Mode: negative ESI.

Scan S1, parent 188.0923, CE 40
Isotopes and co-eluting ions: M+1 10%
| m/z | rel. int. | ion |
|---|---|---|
| 58.0287 | 10 | C2H4NO- |
| 59.0126 | 3 | C2H3O2- |
| 68.0492 | 2 | C4H6N- |
| 80.9639 | 3 |  |
| 100.0395 | 5 | C4H6NO2- (loss of C4H8O2) |
| 100.0757 | 12 | C5H10NO- (loss of C3H4O3) |
| 102.0549 | 4 | C4H8NO2- (loss of C4H6O2) |
| 114.0913 | 31 | C6H12NO- (loss of C2H2O3) |
| 126.0550 | 4 | C6H8NO2- (loss of C2H6O2) |
| 128.0339 | 4 | C5H6NO3- (loss of C3H8O) |
| 142.0862 | 56 | C7H12NO2- (loss of CH2O2) |
| 144.0653 | 3 | C6H10NO3- (loss of C2H4O) |
| 146.0808 | 5 | C6H12NO3- (loss of C2H2O) |
| 170.0446 | 3 |  |
| 188.0914 | 100 | C8H14NO4- (precursor) |
Interpretation: Composition C8H14NO4-; not identified further. RT 99 s.

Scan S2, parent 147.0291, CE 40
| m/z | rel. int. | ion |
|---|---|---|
| 57.0335 | 32 | C3H5O- (loss of C2H2O4) |
| 59.0130 | 9 | C2H3O2- (loss of C3H4O3) |
| 71.0491 | 38 |  |
| 72.9920 | 54 | C2HO3- (loss of C3H6O2) |
| 73.0282 | 4 | C3H5O2- (loss of C2H2O3) |
| 75.0077 | 61 | C2H3O3- (loss of C3H4O2) |
| 85.0284 | 100 | C4H5O2- (loss of CH2O3) |
| 87.0076 | 55 | C3H3O3- (loss of C2H4O2) |
| 89.0231 | 5 | C3H5O3- (loss of C2H2O2) |
| 101.0234 | 29 | C4H5O3- (loss of CH2O2) |
| 101.0598 | 7 |  |
| 103.0391 | 44 | C4H7O3- (loss of CO2) |
| 103.0580 | 16 |  |
| 129.0183 | 70 | C5H5O4- (loss of H2O) |
| 129.0379 | 10 |  |
| 147.0290 | 45 | C5H7O5- (precursor) |
Interpretation: Composition C5H7O5-; not identified further. RT 99 s.

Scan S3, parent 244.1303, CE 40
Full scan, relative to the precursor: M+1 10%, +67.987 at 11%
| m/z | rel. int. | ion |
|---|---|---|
| 58.0285 | 4 | C2H4NO- |
| 70.0286 | 8 | C3H4NO- |
| 73.0393 | 5 | C2H5N2O- |
| 74.0236 | 27 | C2H4NO2- |
| 80.9634 | 6 |  |
| 87.0551 | 3 | C3H7N2O- |
| 88.0393 | 4 | C3H6NO2- |
| 96.0078 | 6 | C4H2NO2- |
| 98.0235 | 8 | C4H4NO2- |
| 101.0711 | 3 | C4H9N2O- |
| 112.0749 | 5 | C6H10NO- |
| 113.0354 | 9 | C4H5N2O2- |
| 114.0182 | 4 | C4H4NO3- |
| 116.0700 | 11 | C5H10NO2- |
| 127.0503 | 7 | C5H7N2O2- |
| 128.0341 | 6 | C5H6NO3- |
| 129.1021 | 14 | C6H13N2O- |
| 130.0860 | 29 | C6H12NO2- |
| 141.1021 | 9 | C7H13N2O- |
| 143.1179 | 21 | C7H15N2O- |
| 169.0979 | 8 | C8H13N2O2- (loss of C2H5NO2) |
| 183.1125 | 3 | C9H15N2O2- (loss of CH3NO2) |
| 200.0544 | 5 |  |
| 200.1402 | 16 | C9H18N3O2- (loss of CO2) |
| 209.0907 | 4 | C10H13N2O3- (loss of H2O + NH3) |
| 226.1185 | 15 | C10H16N3O3- (loss of H2O) |
| 227.1024 | 5 | C10H15N2O4- (loss of NH3) |
| 244.1290 | 100 | C10H18N3O4- (precursor) |
Interpretation: Composition C10H18N3O4-; not identified further. Likely class: Carboxylic acids and derivatives. RT 99 s.

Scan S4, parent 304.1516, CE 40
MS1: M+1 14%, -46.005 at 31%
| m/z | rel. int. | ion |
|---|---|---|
| 64.9514 | 6 |  |
| 73.0394 | 8 | C2H5N2O- |
| 74.0237 | 39 | C2H4NO2- |
| 79.9569 | 5 |  |
| 80.9637 | 5 |  |
| 96.9590 | 6 |  |
| 104.0339 | 18 | C3H6NO3- |
| 110.0347 | 49 | C4H4N3O- |
| 112.9361 | 30 |  |
| 114.0544 | 9 | C5H8NO2- |
| 141.1021 | 6 | C7H13N2O- |
| 143.1174 | 20 | C7H15N2O- |
| 144.9078 | 7 |  |
| 146.0271 | 7 |  |
| 155.1177 | 23 | C8H15N2O- |
| 158.0443 | 17 | C6H8NO4- |
| 169.0973 | 15 | C8H13N2O2- |
| 169.1314 | 4 |  |
| 186.1229 | 5 | C8H16N3O2- |
| 187.1072 | 5 | C8H15N2O3- |
| 199.1076 | 9 | C9H15N2O3- |
| 200.1398 | 19 | C9H18N3O2- |
| 212.1392 | 22 | C10H18N3O2- (loss of C2H4O4) |
| 217.1197 | 8 |  |
| 224.0055 | 6 |  |
| 244.1286 | 8 | C10H18N3O4- (loss of C2H4O2) |
| 274.1404 | 36 | C11H20N3O5- (loss of CH2O) |
| 304.1504 | 100 | C12H22N3O6- (precursor) |
Interpretation: Composition C12H22N3O6-; not identified further. This ion alone may not settle the call. RT 100 s.

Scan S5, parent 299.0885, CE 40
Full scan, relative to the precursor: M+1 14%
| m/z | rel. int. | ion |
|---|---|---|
| 70.0288 | 7 | C3H4NO- |
| 82.0288 | 11 | C4H4NO- |
| 84.0441 | 9 | C4H6NO- |
| 96.0443 | 4 | C5H6NO- |
| 99.9246 | 8 |  |
| 100.9324 | 39 |  |
| 102.0549 | 22 | C4H8NO2- |
| 112.0395 | 5 | C5H6NO2- |
| 115.9194 | 23 |  |
| 116.9271 | 20 |  |
| 125.9271 | 6 |  |
| 126.0541 | 9 | C6H8NO2- |
| 128.0340 | 100 | C5H6NO3- |
| 146.0445 | 9 | C5H8NO4- |
| 151.0506 | 17 | C7H7N2O2- |
| 152.0334 | 6 | C7H6NO3- |
| 153.0655 | 24 | C7H9N2O2- |
| 170.0453 | 35 | C7H8NO4- |
| 183.1125 | 7 | C9H15N2O2- |
| 193.0971 | 8 | C10H13N2O2- |
| 197.0563 | 7 | C8H9N2O4- |
| 210.9799 | 5 |  |
| 236.9973 | 6 |  |
| 255.0992 | 6 |  |
| 262.9741 | 5 |  |
| 280.9942 | 5 |  |
| 281.0752 | 9 | C12H13N2O6- (loss of H2O) |
| 299.0874 | 96 | C12H15N2O7- (precursor) |
Interpretation: Composition C12H15N2O7-; not identified further. RT 100 s.

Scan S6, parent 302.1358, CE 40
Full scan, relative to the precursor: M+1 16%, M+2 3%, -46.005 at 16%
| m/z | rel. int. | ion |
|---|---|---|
| 64.9512 | 4 |  |
| 71.0129 | 15 | C3H3O2- |
| 73.0394 | 6 | C2H5N2O- |
| 74.0233 | 10 | C2H4NO2- |
| 80.9630 | 5 |  |
| 88.0391 | 20 | C3H6NO2- |
| 96.0072 | 4 | C4H2NO2- |
| 98.0232 | 6 | C4H4NO2- |
| 112.9353 | 10 |  |
| 115.0025 | 18 | C4H3O4- |
| 116.0702 | 10 | C5H10NO2- |
| 116.9274 | 5 |  |
| 128.0342 | 4 | C5H6NO3- |
| 129.1019 | 12 | C6H13N2O- |
| 132.0281 | 8 | C4H6NO4- |
| 139.0841 | 4 |  |
| 144.0634 | 4 |  |
| 156.0287 | 7 | C6H6NO4- |
| 169.0959 | 7 | C8H13N2O2- |
| 186.1235 | 49 | C8H16N3O2- |
| 187.1066 | 24 | C8H15N2O3- |
| 222.0433 | 4 |  |
| 242.0768 | 8 | C9H12N3O5- (loss of C3H8O) |
| 258.1455 | 8 | C11H20N3O4- (loss of CO2) |
| 267.0970 | 20 | C12H15N2O5- (loss of H2O + NH3) |
| 272.1239 | 4 | C11H18N3O5- (loss of CH2O) |
| 284.1267 | 22 |  |
| 302.1360 | 100 | C12H20N3O6- (precursor) |
Interpretation: Composition C12H20N3O6-; not identified further. RT 100 s.

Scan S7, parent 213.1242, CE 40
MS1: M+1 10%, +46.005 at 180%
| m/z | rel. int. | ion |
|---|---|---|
| 61.9872 | 2 |  |
| 74.0234 | 2 | C2H4NO2- |
| 79.9564 | 1 |  |
| 80.9641 | 8 |  |
| 82.0286 | 3 | C4H4NO- |
| 84.0441 | 1 | C4H6NO- |
| 88.0390 | 2 | C3H6NO2- |
| 96.0443 | 4 | C5H6NO- |
| 98.0600 | 3 | C5H8NO- |
| 99.9243 | 1 |  |
| 101.0230 | 2 | C4H5O3- |
| 109.0753 | 1 | C6H9N2- |
| 113.0707 | 2 | C5H9N2O- |
| 114.0547 | 30 | C5H8NO2- (loss of C5H9NO) |
| 116.0705 | 2 | C5H10NO2- (loss of C5H7NO) |
| 118.9226 | 3 |  |
| 123.0570 | 2 |  |
| 127.0495 | 5 | C5H7N2O2- (loss of C5H10O) |
| 128.0342 | 1 | C5H6NO3- (loss of C5H11N) |
| 141.1041 | 1 |  |
| 167.1174 | 1 | C9H15N2O- (loss of CH2O2) |
| 169.0693 | 1 |  |
| 169.0978 | 7 | C8H13N2O2- (loss of C2H4O) |
| 169.1339 | 10 | C9H17N2O- (loss of CO2) |
| 194.9952 | 2 |  |
| 195.0770 | 4 |  |
| 213.1244 | 100 | C10H17N2O3- (precursor) |
Interpretation: Composition C10H17N2O3-; not identified further. Likely class: Carboxylic acids and derivatives. RT 100 s.

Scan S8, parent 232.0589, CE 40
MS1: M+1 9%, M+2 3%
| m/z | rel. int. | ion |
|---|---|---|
| 72.0080 | 9 | C2H2NO2- |
| 79.9559 | 5 |  |
| 80.9642 | 4 |  |
| 147.0442 | 35 | C9H7O2- (piece *C(Cc1ccccc1)C(=O)O) |
| 164.0707 | 100 | C9H10NO2- (loss of CHNaO2) |
Interpretation: Phenylalanine, NC(Cc1ccccc1)C(=O)O; C9H11NO2, [M-H+HCOONa]-. No standard was run. This ion alone may not settle the call. RT 100 s.

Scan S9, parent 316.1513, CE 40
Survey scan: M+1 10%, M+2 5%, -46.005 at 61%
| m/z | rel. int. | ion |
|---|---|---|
| 74.0236 | 52 | C2H4NO2- |
| 78.9578 | 14 |  |
| 87.0551 | 9 | C3H7N2O- |
| 88.0391 | 23 | C3H6NO2- |
| 99.9250 | 11 |  |
| 100.9324 | 11 |  |
| 102.0546 | 15 | C4H8NO2- |
| 115.0869 | 14 | C5H11N2O- |
| 116.0708 | 39 | C5H10NO2- |
| 116.9273 | 28 |  |
| 127.0509 | 10 | C5H7N2O2- |
| 128.0341 | 51 | C5H6NO3- |
| 129.1023 | 19 | C6H13N2O- |
| 134.0461 | 10 |  |
| 138.0547 | 10 | C7H8NO2- |
| 143.1178 | 15 | C7H15N2O- |
| 169.0972 | 14 | C8H13N2O2- |
| 187.1070 | 29 | C8H15N2O3- |
| 197.0561 | 14 | C8H9N2O4- |
| 199.0720 | 11 | C8H11N2O4- |
| 200.1399 | 9 |  |
| 228.1699 | 10 | C11H22N3O2- (loss of C2O4) |
| 272.0895 | 17 |  |
| 272.1604 | 19 | C12H22N3O4- (loss of CO2) |
| 286.1776 | 9 |  |
| 298.1389 | 25 | C13H20N3O5- (loss of H2O) |
| 299.0701 | 12 |  |
| 316.1496 | 100 | C13H22N3O6- (precursor) |
Interpretation: Composition C13H22N3O6-; not identified further. RT 100 s.

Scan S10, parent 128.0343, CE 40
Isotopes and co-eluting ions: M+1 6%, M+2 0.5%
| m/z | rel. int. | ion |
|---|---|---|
| 82.0285 | 2 | C4H4NO- (loss of CH2O2) |
| 84.0443 | 1 | C4H6NO- (loss of CO2) |
| 128.0340 | 100 | C5H6NO3- (precursor) |
Interpretation: Composition C5H6NO3-; not identified further. RT 100 s.

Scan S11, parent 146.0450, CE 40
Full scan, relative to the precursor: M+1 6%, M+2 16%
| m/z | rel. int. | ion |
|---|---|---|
| 102.0549 | 100 | C4H8NO2- (loss of CO2) |
| 128.0341 | 50 | C5H6NO3- (loss of H2O) |
| 146.0446 | 41 | C5H8NO4- (precursor) |
Interpretation: glutamic acid, NC(CCC(=O)O)C(=O)O; C5H9NO4, [M-H]-. No standard was run. Likely class: Carboxylic acids and derivatives. RT 100 s.
Candidates for C5H9NO4 [M-H]-, with the chance of each: glutamic acid, NC(CCC(=O)O)C(=O)O (96%); something else (4%)

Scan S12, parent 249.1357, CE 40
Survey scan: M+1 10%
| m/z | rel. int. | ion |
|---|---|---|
| 67.0291 | 28 | C3H3N2- |
| 80.9640 | 43 |  |
| 93.0445 | 9 | C5H5N2- |
| 96.9591 | 5 |  |
| 111.0186 | 5 | C4H3N2O2- |
| 112.0268 | 4 |  |
| 113.0346 | 6 | C4H5N2O2- |
| 165.0734 | 9 |  |
| 167.0814 | 8 | C8H11N2O2- (loss of C4H6N2) |
| 168.0898 | 7 |  |
| 169.0973 | 100 | C8H13N2O2- (loss of C4H4N2) |
| 181.0988 | 6 |  |
| 205.0639 | 4 |  |
| 206.1293 | 5 | C11H16N3O- (loss of HNCO) |
| 216.0287 | 7 |  |
| 249.1355 | 76 | C12H17N4O2- (precursor) |
Interpretation: Ion C12H17N4O2-, likely [M-H]- of C12H18N4O2; structure open. RT 100 s.
Candidates for C12H18N4O2 [M-H]-, with the chance of each: Cyclo(histidyl-leucyl), CC(C)CC1NC(=O)C(Cc2cnc[nH]2)NC1=O (44%); something else (56%)

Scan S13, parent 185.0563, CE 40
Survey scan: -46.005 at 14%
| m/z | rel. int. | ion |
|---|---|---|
| 73.0285 | 7 | C3H5O2- |
| 74.0238 | 6 | C2H4NO2- |
| 78.9578 | 4 |  |
| 82.0287 | 23 | C4H4NO- |
| 84.0446 | 6 | C4H6NO- |
| 85.0395 | 21 | C3H5N2O- |
| 98.0235 | 12 | C4H4NO2- (loss of C3H5NO2) |
| 112.0269 | 6 |  |
| 113.0349 | 13 | C4H5N2O2- (loss of C3H4O2) |
| 113.0712 | 8 | C5H9N2O- (loss of C2O3) |
| 116.9275 | 14 |  |
| 117.0183 | 20 | C4H5O4- (loss of C3H4N2) |
| 125.0352 | 5 | C5H5N2O2- (loss of C2H4O2) |
| 140.8992 | 5 |  |
| 141.0661 | 100 | C6H9N2O2- (loss of CO2) |
| 156.8943 | 6 |  |
| 185.0565 | 70 | C7H9N2O4- (precursor) |
Interpretation: Composition C7H9N2O4-; not identified further. May be an in-source fragment. RT 100 s.

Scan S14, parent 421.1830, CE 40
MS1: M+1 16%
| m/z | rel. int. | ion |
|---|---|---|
| 78.9582 | 6 |  |
| 84.0446 | 4 | C4H6NO- |
| 102.0550 | 24 | C4H8NO2- |
| 128.0341 | 72 | C5H6NO3- |
| 129.1023 | 8 | C6H13N2O- |
| 130.0863 | 63 | C6H12NO2- |
| 139.0875 | 4 | C7H11N2O- |
| 146.0444 | 14 | C5H8NO4- |
| 171.1494 | 10 | C9H19N2O- |
| 197.1297 | 6 |  |
| 215.1391 | 25 | C10H19N2O3- |
| 217.9559 | 7 |  |
| 241.1196 | 15 | C16H17O2- |
| 259.1293 | 62 | C11H19N2O5- |
| 259.1910 | 4 | C14H27O4- |
| 301.1398 | 9 | C13H21N2O6- |
| 331.1505 | 82 | C14H23N2O7- (loss of C3H6O3) |
| 361.1650 | 7 |  |
| 403.1712 | 5 | C17H27N2O9- (loss of H2O) |
| 421.1812 | 100 | C17H29N2O10- (precursor) |
Interpretation: Ion C17H29N2O10-, likely [M-H]- of C17H30N2O10; structure open. RT 101 s.
Candidates for C17H30N2O10 [M-H]-, with the chance of each: N-Fructosyl isoleucylglutamate, CCC(C)C(NCC1(O)OCC(O)C(O)C1O)C(=O)NC(CCC(=O)O)C(=O)O (9%); CC(C)CC(NCC(=O)C(O)C(O)C(O)CO)C(=O)NC(CCC(=O)O)C(=O)O (in silico) (6%); CCC(C)C(NCC(=O)C(O)C(O)C(O)CO)C(=O)NC(CCC(=O)O)C(=O)O (in silico) (4%); CCC(C)C(NC1(CO)OCC(O)C(O)C1O)C(=O)NC(CCC(=O)O)C(=O)O (4%); something else (77%)

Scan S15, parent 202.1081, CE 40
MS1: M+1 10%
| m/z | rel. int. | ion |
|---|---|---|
| 71.0126 | 4 | C3H3O2- |
| 73.0282 | 12 | C3H5O2- |
| 74.0231 | 4 | C2H4NO2- |
| 80.9633 | 9 |  |
| 86.0228 | 7 | C3H4NO2- |
| 88.0393 | 26 | C3H6NO2- |
| 99.9247 | 9 |  |
| 102.0552 | 9 | C4H8NO2- |
| 112.0384 | 5 | C5H6NO2- (loss of C4H10O2) |
| 112.1116 | 4 | C7H14N- (loss of C2H2O4) |
| 114.0538 | 7 | C5H8NO2- (loss of C4H8O2) |
| 115.0749 | 4 | C6H11O2- (loss of C3H5NO2) |
| 116.0495 | 11 | C8H6N- (loss of CH10O4) |
| 128.0341 | 11 | C5H6NO3- (loss of C4H10O) |
| 130.0860 | 100 | C6H12NO2- (loss of C3H4O2) |
| 130.1083 | 4 |  |
| 140.0705 | 4 | C7H10NO2- (loss of C2H6O2) |
| 156.1005 | 8 | C8H14NO2- (loss of CH2O2) |
| 158.0433 | 8 | C6H8NO4- (loss of C3H8) |
| 158.1165 | 57 | C8H16NO2- (loss of CO2) |
| 184.0596 | 7 |  |
| 202.1065 | 93 | C9H16NO4- (precursor) |
Interpretation: Composition C9H16NO4-; not identified further. RT 101 s.

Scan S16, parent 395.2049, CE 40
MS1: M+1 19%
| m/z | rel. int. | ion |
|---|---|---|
| 67.0289 | 4 | C3H3N2- |
| 73.0393 | 8 | C2H5N2O- |
| 88.0393 | 45 | C3H6NO2- |
| 93.0446 | 8 | C5H5N2- |
| 101.0708 | 2 | C4H9N2O- |
| 106.0398 | 3 | C5H4N3- |
| 108.0557 | 3 | C5H6N3- |
| 127.0509 | 4 | C5H7N2O2- |
| 128.0346 | 10 | C5H6NO3- |
| 129.1024 | 3 | C6H13N2O- |
| 131.0477 | 11 |  |
| 134.0349 | 8 | C6H4N3O- |
| 164.0467 | 4 |  |
| 164.0820 | 14 | C8H10N3O- |
| 169.0960 | 9 | C8H13N2O2- |
| 181.1082 | 6 | C8H13N4O- |
| 186.1229 | 7 | C8H16N3O2- |
| 188.1185 | 32 | C11H14N3- |
| 190.0594 | 4 |  |
| 225.1011 | 3 | C14H13N2O- |
| 232.1069 | 20 | C12H14N3O2- |
| 306.1567 | 9 |  |
| 325.9311 | 2 |  |
| 395.2043 | 100 | C17H27N6O5- (precursor) |
Interpretation: Ion C17H27N6O5-, likely [M-H]- of C17H28N6O5; structure open. Likely class: Polypeptides. RT 101 s.
Candidates for C17H28N6O5 [M-H]-, with the chance of each: CC(C)CC(NC(=O)CN)C(=O)NC(Cc1cnc[nH]1)C(=O)NC(C)C(=O)O (in silico) (5%); CCC(C)C(NC(=O)CN)C(=O)NC(Cc1cnc[nH]1)C(=O)NC(C)C(=O)O (in silico) (5%); something else (90%)

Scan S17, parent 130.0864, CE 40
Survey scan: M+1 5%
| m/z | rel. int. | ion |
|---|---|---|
| 84.0804 | 1 | C5H10N- (loss of CH2O2) |
| 88.0394 | 6 | C3H6NO2- (loss of C3H6) |
| 130.0862 | 100 | C6H12NO2- (precursor) |
Interpretation: Composition C6H12NO2-; not identified further. RT 101 s.

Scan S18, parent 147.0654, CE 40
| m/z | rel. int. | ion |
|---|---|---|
| 57.0334 | 16 | C3H5O- (loss of C3H6O3) |
| 59.0128 | 5 | C2H3O2- (loss of C4H8O2) |
| 71.0490 | 14 | C4H7O- (loss of C2H4O3) |
| 72.9920 | 29 | C2HO3- (loss of C4H10O) |
| 75.0076 | 37 | C2H3O3- (loss of C4H8O) |
| 85.0284 | 43 | C4H5O2- (loss of C2H6O2) |
| 87.0076 | 27 | C3H3O3- (loss of C3H8O) |
| 89.0232 | 2 | C3H5O3- (loss of C3H6O) |
| 101.0232 | 14 | C4H5O3- (loss of C2H6O) |
| 101.0594 | 2 | C5H9O2- (loss of CH2O2) |
| 103.0389 | 23 | C4H7O3- (loss of C2H4O) |
| 103.0574 | 9 |  |
| 129.0183 | 39 |  |
| 147.0657 | 100 | C6H11O4- (precursor) |
Interpretation: Composition C6H11O4-; not identified further. RT 101 s.

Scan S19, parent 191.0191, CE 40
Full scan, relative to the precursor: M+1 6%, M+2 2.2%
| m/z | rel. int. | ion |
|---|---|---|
| 57.0335 | 6 | C3H5O- |
| 85.0284 | 27 | C4H5O2- |
| 87.0076 | 40 | C3H3O3- |
| 111.0076 | 100 | C5H3O3- (loss of CH4O4) |
| 129.0179 | 7 | C5H5O4- (loss of CH2O3) |
| 146.8970 | 4 |  |
| 162.8921 | 5 |  |
| 191.0195 | 22 | C6H7O7- (precursor) |
Interpretation: [M-H]-, C6H8O7, O=C(O)CC(O)(CC(=O)O)C(=O)O, Citric acid [level 2] Isomers are not excluded. RT 101 s.

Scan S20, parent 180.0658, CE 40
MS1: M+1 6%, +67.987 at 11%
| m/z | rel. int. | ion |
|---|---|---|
| 59.0126 | 8 | C2H3O2- |
| 60.0160 | 5 |  |
| 71.0126 | 2 | C3H3O2- |
| 72.0078 | 9 | C2H2NO2- |
| 72.0159 | 2 |  |
| 74.0235 | 2 | C2H4NO2- |
| 74.0323 | 1 |  |
| 85.0282 | 5 | C4H5O2- (loss of C5H5NO) |
| 86.0319 | 7 |  |
| 87.9246 | 1 |  |
| 89.0230 | 3 | C3H5O3- (loss of C6H5N) |
| 90.0264 | 2 |  |
| 93.0334 | 9 | C6H5O- (loss of C3H5NO2) |
| 98.0320 | 2 |  |
| 103.9189 | 2 |  |
| 107.0491 | 6 | C7H7O- (loss of C2H3NO2) |
| 119.0490 | 34 | C8H7O- (loss of CH3NO2) |
| 132.0378 | 5 |  |
| 136.0388 | 2 | C7H6NO2- (loss of C2H4O) |
| 136.0750 | 15 | C8H10NO- (loss of CO2) |
| 138.0539 | 1 | C7H8NO2- (loss of C2H2O) |
| 162.0484 | 17 |  |
| 163.0389 | 31 | C9H7O3- (loss of NH3) |
| 180.0639 | 100 | C9H10NO3- (precursor) |
Interpretation: Composition C9H10NO3-; not identified further. Likely class: Carboxylic acids and derivatives. RT 101 s.

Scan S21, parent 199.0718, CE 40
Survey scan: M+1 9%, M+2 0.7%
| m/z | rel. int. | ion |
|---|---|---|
| 82.0288 | 19 | C4H4NO- |
| 84.0444 | 4 | C4H6NO- |
| 88.0393 | 14 | C3H6NO2- |
| 99.0553 | 17 | C4H7N2O- |
| 126.0413 | 3 |  |
| 127.0504 | 13 | C5H7N2O2- (loss of C3H4O2) |
| 127.0846 | 3 |  |
| 155.0816 | 67 | C7H11N2O2- (loss of CO2) |
| 199.0716 | 100 | C8H11N2O4- (precursor) |
Interpretation: Composition C8H11N2O4-; not identified further. RT 102 s.

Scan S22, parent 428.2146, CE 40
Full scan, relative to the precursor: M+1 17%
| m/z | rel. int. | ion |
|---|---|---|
| 58.0284 | 3 | C2H4NO- |
| 74.0236 | 5 | C2H4NO2- |
| 87.9240 | 6 |  |
| 96.0081 | 38 | C4H2NO2- |
| 103.9188 | 5 |  |
| 110.0228 | 3 | C5H4NO2- |
| 113.0705 | 4 | C5H9N2O- |
| 114.0544 | 5 | C5H8NO2- |
| 127.0524 | 3 |  |
| 127.0860 | 11 | C6H11N2O- |
| 128.0355 | 4 | C5H6NO3- |
| 129.1015 | 15 | C6H13N2O- |
| 139.0865 | 21 | C7H11N2O- |
| 149.0698 | 4 | C8H9N2O- |
| 155.1177 | 4 | C8H15N2O- |
| 157.0972 | 6 | C7H13N2O2- |
| 171.0764 | 64 | C7H11N2O3- |
| 201.0869 | 34 | C8H13N2O4- |
| 226.1180 | 35 | C10H16N3O3- |
| 398.2014 | 8 | C17H28N5O6- (loss of CH2O) |
| 428.2142 | 100 | C18H30N5O7- (precursor) |
Interpretation: Composition C18H30N5O7-; not identified further. RT 102 s.
